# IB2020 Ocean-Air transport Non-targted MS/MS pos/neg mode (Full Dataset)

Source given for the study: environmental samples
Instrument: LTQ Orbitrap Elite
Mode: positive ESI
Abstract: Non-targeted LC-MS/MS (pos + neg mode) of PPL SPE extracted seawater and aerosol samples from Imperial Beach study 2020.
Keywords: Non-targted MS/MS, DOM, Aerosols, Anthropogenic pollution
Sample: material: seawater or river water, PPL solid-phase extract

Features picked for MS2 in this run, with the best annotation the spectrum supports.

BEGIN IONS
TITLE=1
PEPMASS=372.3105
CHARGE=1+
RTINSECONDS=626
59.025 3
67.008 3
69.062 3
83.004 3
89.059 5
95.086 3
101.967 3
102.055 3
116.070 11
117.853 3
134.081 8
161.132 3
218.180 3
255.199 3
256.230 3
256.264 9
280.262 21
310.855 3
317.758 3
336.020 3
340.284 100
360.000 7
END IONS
Composition C21H42NO4+; not identified further. (p = 0.95).
Fragment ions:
116.070 C5H10NO2+
134.081 C5H12NO3+
280.262 C18H34NO+ (C3H8O3 lost)
340.284 C20H38NO3+ (CH4O lost)

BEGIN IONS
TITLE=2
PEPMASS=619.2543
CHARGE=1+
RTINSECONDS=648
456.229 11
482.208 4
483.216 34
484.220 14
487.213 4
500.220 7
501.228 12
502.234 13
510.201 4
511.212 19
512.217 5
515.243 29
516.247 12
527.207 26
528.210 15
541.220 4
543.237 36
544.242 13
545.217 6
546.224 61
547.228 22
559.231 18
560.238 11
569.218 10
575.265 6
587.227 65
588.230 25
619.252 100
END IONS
C36H35N4O6+; most likely C36H34N4O6 as [M+H]+. No structure assigned. Likely class: Tetrapyrroles and derivatives. (p = 0.97).
Fragment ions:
483.216 C32H27N4O+
500.220 C34H30NO3+
501.228 C32H29N4O2+
510.201 C30H28N3O5+
511.212 C33H27N4O2+
515.243 C33H31N4O2+
528.210 C30H30N3O6+ (C6H5N lost)
543.237 C34H31N4O3+ (C2H4O3 lost)
545.217 C33H29N4O4+ (C3H6O2 lost)
559.231 C34H31N4O4+ (C2H4O2 lost)
560.238 C34H32N4O4+•
575.265 C35H35N4O4+ (CO2 lost)
587.227 C35H31N4O5+ (CH4O lost)
619.252 C36H35N4O6+ (precursor)

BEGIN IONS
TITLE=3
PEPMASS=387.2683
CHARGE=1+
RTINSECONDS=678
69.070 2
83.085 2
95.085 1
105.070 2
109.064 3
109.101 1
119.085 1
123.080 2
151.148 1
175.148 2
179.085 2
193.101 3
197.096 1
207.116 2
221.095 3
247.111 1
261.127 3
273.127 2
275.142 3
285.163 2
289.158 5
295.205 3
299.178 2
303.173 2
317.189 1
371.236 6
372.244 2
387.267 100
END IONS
The ion is best explained as C28H35O+.
Fragment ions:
69.070 C5H9+
83.085 C6H11+
95.085 C7H11+
105.070 C8H9+
109.064 C7H9O+
109.101 C8H13+
119.085 C9H11+
123.080 C8H11O+
151.148 C11H19+
175.148 C13H19+
179.085 C14H11+
193.101 C15H13+
197.096 C14H13O+
207.116 C16H15+
221.095 C16H13O+
247.111 C18H15O+
261.127 C19H17O+
273.127 C20H17O+
275.142 C20H19O+
285.163 C22H21+
289.158 C21H21O+ (C7H14 lost)
295.205 C21H27O+ (C7H8 lost)
299.178 C23H23+ (C5H12O lost)
303.173 C22H23O+ (C6H12 lost)
317.189 C23H25O+ (C5H10 lost)
371.236 C27H31O+ (CH4 lost)
372.244 C27H32O+•
387.267 C28H35O+ (precursor)

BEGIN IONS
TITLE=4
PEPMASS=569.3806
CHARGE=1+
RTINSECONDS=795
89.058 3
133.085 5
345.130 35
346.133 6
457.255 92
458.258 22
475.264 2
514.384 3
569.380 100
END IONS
C33H54NaO6+; most likely C33H54O6 as [M+Na]+. No structure assigned. Likely class: Benzene and substituted derivatives. (p = 0.98).
Chance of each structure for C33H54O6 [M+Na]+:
Tris(2-ethylhexyl)trimellitate, CCCCC(CC)COC(=O)c1ccc(C(=O)OCC(CC)CCCC)c(C(=O)OCC(CC)CCCC)c1 19%
trioctyl benzene-1,2,4-tricarboxylate, CCCCCCCCOC(=O)c1ccc(C(=O)OCCCCCCCC)c(C(=O)OCCCCCCCC)c1 17%
trioctan-2-yl benzene-1,2,4-tricarboxylate, CCCCCCC(C)OC(=O)c1ccc(C(=O)OC(C)CCCCCC)c(C(=O)OC(C)CCCCCC)c1 8%
tris(6-methylheptyl) benzene-1,2,4-tricarboxylate, CC(C)CCCCCOC(=O)c1ccc(C(=O)OCCCCCC(C)C)c(C(=O)OCCCCCC(C)C)c1 7%
not listed 49%
Fragment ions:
345.130 C17H22NaO6+
457.255 C25H38NaO6+
569.380 C33H54NaO6+ (precursor)
